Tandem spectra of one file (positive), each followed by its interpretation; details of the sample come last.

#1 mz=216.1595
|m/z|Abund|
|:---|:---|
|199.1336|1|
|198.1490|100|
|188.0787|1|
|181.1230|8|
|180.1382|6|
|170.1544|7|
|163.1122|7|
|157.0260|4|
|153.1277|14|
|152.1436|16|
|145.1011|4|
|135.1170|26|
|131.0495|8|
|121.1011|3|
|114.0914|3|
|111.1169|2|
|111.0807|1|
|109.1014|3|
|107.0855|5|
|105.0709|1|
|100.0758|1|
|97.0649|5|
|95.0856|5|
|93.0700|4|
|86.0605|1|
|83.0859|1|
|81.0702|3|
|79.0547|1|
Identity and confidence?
Fragment formulas: 198.1490 C11H20NO2+, 135.1170 C10H15+. Composition C11H22NO3+; not identified further. (p = 1.00). RT = 183 s

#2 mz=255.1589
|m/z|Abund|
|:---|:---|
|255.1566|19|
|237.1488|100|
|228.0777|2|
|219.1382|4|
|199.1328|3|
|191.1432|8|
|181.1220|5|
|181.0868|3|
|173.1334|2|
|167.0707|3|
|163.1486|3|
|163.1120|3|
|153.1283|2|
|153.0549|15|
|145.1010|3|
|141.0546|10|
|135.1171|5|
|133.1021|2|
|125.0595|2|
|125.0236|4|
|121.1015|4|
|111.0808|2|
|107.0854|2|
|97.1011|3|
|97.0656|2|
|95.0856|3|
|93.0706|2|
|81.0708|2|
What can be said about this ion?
Assigned ions: 237.1488 C14H21O3+, 153.0549 C8H9O3+. C14H23O4+; most likely C14H22O4 as [M+H]+. No structure assigned. (p = 0.99). RT = 190 s

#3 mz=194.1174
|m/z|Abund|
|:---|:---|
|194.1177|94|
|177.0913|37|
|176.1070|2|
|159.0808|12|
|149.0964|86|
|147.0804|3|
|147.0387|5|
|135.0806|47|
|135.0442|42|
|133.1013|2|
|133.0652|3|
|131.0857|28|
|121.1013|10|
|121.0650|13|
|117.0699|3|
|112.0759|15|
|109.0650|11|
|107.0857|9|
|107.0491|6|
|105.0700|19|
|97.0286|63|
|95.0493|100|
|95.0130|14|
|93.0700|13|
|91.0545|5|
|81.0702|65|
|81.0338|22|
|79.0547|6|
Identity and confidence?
Fragments: 149.0964 C10H13O+, 95.0493 C6H7O+, 81.0702 C6H9+. Composition C11H16NO2+; not identified further. (p = 1.00). RT = 180 s

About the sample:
Organism: Amycolatopsis
Mass spectrometer: Q-Exactive
Study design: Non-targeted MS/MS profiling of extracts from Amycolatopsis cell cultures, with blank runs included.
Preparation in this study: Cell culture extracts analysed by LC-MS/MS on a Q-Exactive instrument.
Sample: material: cell culture extract; method: Q-Exactive LC-MS/MS
Study: Amycolatopsis Extracts
